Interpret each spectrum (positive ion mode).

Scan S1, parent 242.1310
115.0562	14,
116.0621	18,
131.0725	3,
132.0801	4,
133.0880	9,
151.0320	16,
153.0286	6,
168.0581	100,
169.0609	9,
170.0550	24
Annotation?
threo-Dihydrobupropion, CC(NC(C)(C)C)C(O)c1cccc(Cl)c1 or a close isomer (C13H20ClNO, [M+H]+). Class: Benzene and substituted derivatives. Retention time: 8.8 min.
Possible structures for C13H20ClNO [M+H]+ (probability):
  threo-Dihydrobupropion, CC(NC(C)(C)C)C(O)c1cccc(Cl)c1, p=46%
  not listed, p=54%
Peak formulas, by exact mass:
  116.0621: C9H8+•
  168.0581: C9H11ClN+ (loss of C4H10O)

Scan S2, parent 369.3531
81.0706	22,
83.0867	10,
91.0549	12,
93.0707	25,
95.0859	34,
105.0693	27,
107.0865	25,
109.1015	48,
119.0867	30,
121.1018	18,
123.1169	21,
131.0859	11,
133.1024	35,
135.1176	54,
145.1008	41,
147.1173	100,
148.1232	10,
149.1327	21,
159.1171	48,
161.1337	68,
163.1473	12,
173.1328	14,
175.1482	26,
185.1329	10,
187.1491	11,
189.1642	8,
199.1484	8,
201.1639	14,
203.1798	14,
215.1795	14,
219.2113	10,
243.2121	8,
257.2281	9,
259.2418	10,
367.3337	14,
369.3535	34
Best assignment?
The ion is C27H45+. Class: Steroids and steroid derivatives. Retention time: 8.7 min.
Peak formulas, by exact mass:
  81.0706: C6H9+
  83.0867: C6H11+
  91.0549: C7H7+
  93.0707: C7H9+
  95.0859: C7H11+
  105.0693: C8H9+
  107.0865: C8H11+
  109.1015: C8H13+
  119.0867: C9H11+
  121.1018: C9H13+
  123.1169: C9H15+
  131.0859: C10H11+
  133.1024: C10H13+
  135.1176: C10H15+
  145.1008: C11H13+
  147.1173: C11H15+
  149.1327: C11H17+
  159.1171: C12H15+
  161.1337: C12H17+
  173.1328: C13H17+ (loss of C14H28)
  175.1482: C13H19+ (loss of C14H26)
  185.1329: C14H17+ (loss of C13H28)
  187.1491: C14H19+ (loss of C13H26)
  189.1642: C14H21+ (loss of C13H24)
  199.1484: C15H19+ (loss of C12H26)
  201.1639: C15H21+ (loss of C12H24)
  203.1798: C15H23+ (loss of C12H22)
  215.1795: C16H23+ (loss of C11H22)
  219.2113: C16H27+ (loss of C11H18)
  243.2121: C18H27+ (loss of C9H18)
  257.2281: C19H29+ (loss of C8H16)
  259.2418: C19H31+ (loss of C8H14)
  369.3535: C27H45+ (precursor)

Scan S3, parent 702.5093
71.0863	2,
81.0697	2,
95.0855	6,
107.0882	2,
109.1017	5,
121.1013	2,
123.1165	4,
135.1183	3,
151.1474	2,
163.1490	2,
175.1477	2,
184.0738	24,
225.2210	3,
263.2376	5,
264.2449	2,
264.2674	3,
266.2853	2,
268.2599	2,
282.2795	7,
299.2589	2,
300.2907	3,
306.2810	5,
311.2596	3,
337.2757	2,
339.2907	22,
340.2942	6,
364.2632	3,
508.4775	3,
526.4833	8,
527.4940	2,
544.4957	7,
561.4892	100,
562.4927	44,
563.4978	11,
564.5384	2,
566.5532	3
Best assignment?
The ion is C38H73NO8P+. Class: Glycerophospholipids. Retention time: 8.8 min.
Peak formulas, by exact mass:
  95.0855: C7H11+
  109.1017: C8H13+
  184.0738: C5H15NO4P+
  263.2376: C18H31O+
  282.2795: C18H36NO+
  306.2810: C20H36NO+
  339.2907: C21H39O3+
  526.4833: C32H64NO4+ (loss of C6H9O4P)
  544.4957: C32H66NO5+ (loss of C6H7O3P)
  561.4892: C36H65O4+ (loss of C2H8NO4P)

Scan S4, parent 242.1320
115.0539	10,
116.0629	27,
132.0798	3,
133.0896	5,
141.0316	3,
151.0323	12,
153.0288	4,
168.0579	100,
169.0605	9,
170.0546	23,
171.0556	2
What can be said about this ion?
threo-Dihydrobupropion, CC(NC(C)(C)C)C(O)c1cccc(Cl)c1 or a close isomer (C13H20ClNO, [M+H]+). Class: Benzene and substituted derivatives. Retention time: 8.8 min.
Possible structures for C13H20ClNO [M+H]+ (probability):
  threo-Dihydrobupropion, CC(NC(C)(C)C)C(O)c1cccc(Cl)c1, p=46%
  not listed, p=54%
Peak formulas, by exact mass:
  115.0539: C9H7+ (loss of C4H14ClNO)
  116.0629: C9H8+•
  168.0579: C9H11ClN+ (loss of C4H10O)

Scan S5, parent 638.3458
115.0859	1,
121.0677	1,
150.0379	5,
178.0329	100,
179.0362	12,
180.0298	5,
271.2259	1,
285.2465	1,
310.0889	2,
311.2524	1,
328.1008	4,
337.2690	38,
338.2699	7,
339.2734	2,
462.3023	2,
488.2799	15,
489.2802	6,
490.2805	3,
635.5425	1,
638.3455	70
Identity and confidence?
Formula only (level 4): C34H45F2N7OS, [M+H]+. Retention time: 8.8 min.
Peak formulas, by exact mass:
  178.0329: C9H8NOS+
  180.0298: C6H8F2NOS+
  638.3455: C34H46F2N7OS+ (precursor)

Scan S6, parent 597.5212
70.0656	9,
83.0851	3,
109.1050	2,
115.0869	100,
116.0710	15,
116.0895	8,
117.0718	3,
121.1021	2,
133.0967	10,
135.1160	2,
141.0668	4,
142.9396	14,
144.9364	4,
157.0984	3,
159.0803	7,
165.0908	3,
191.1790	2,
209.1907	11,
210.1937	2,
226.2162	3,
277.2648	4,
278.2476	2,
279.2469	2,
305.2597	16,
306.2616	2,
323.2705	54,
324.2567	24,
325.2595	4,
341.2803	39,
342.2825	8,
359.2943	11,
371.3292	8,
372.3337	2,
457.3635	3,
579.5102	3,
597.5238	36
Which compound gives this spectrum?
Likely formula C35H68N2O5 ([M+H]+, ion C35H69N2O5+). Class: Carboxylic acids and derivatives. Retention time: 8.9 min.
Possible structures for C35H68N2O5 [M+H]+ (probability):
  CCCCCCCCCCCCCCCC(=O)OC(CCCCCCCCCCC)CC(=O)NC(CCCN)C(=O)O (in silico), p=19%
  CCCCCCCCCCCCCCCC(=O)OC(CCCCCC)CCCCCCC(=O)NC(CCCN)C(=O)O, p=4%
  CCCCCCCCCCCCCCCC(=O)NCCCC(NC(=O)CC(O)CCCCCCCCCCC)C(=O)O (in silico), p=3%
  not listed, p=74%
Peak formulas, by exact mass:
  70.0656: C4H8N+
  115.0869: C5H11N2O+
  116.0710: C5H10NO2+
  133.0967: C5H13N2O2+
  141.0668: C6H9N2O2+
  159.0803: C11H11O+
  209.1907: C14H25O+
  277.2648: C18H33N2+
  305.2597: C19H33N2O+
  323.2705: C19H35N2O2+
  324.2567: C22H32N2+•
  341.2803: C19H37N2O3+
  371.3292: C21H43N2O3+
  597.5238: C35H69N2O5+ (precursor)

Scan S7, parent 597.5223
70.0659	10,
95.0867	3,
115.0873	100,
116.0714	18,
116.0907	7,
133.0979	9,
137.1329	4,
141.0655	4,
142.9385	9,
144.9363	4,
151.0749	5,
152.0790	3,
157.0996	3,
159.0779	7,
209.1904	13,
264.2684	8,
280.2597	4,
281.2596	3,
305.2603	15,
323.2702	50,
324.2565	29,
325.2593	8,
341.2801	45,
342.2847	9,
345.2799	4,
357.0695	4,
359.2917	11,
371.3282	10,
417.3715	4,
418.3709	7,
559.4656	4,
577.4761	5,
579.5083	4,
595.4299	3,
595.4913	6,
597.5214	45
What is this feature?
Likely formula C35H68N2O5 ([M+H]+, ion C35H69N2O5+). Class: Carboxylic acids and derivatives. Retention time: 8.9 min.
Possible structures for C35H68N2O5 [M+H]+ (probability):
  CCCCCCCCCCCCCCCC(=O)OC(CCCCCCCCCCC)CC(=O)NC(CCCN)C(=O)O (in silico), p=19%
  CCCCCCCCCCCCCCCC(=O)OC(CCCCCC)CCCCCCC(=O)NC(CCCN)C(=O)O, p=4%
  CCCCCCCCCCCCCCCC(=O)NCCCC(NC(=O)CC(O)CCCCCCCCCCC)C(=O)O (in silico), p=3%
  not listed, p=74%
Peak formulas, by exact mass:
  70.0659: C4H8N+
  115.0873: C5H11N2O+
  116.0714: C5H10NO2+
  133.0979: C5H13N2O2+
  141.0655: C6H9N2O2+
  151.0749: C9H11O2+
  209.1904: C14H25O+
  264.2684: C18H34N+
  305.2603: C19H33N2O+
  323.2702: C19H35N2O2+
  324.2565: C22H32N2+•
  341.2801: C19H37N2O3+
  359.2917: C19H39N2O4+
  371.3282: C21H43N2O3+
  597.5214: C35H69N2O5+ (precursor)

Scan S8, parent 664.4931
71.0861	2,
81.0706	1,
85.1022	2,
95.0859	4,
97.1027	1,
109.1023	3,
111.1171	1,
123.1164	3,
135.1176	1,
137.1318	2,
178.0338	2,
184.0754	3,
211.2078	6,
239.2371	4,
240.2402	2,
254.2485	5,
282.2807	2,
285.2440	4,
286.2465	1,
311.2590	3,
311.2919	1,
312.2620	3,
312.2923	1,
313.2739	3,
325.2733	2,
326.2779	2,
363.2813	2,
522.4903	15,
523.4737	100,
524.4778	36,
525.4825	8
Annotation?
Level 3: PE 30:0 | C35H70NO8P | [M+H]+. Retention time: 9.0 min.
Peak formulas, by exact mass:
  95.0859: C7H11+
  239.2371: C16H31O+
  254.2485: C16H32NO+
  522.4903: C33H64NO3+ (loss of C2H7O5P)
  523.4737: C33H63O4+ (loss of C2H8NO4P)

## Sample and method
Species: Homo sapiens
MS platform: maXis
Preparation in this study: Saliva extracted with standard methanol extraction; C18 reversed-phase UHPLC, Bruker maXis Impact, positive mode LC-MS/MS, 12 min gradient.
Time: time point 1
Treatment: before tooth brushing
Extract: methanol
Material: saliva
Title: SEED - Saliva Metabolomics
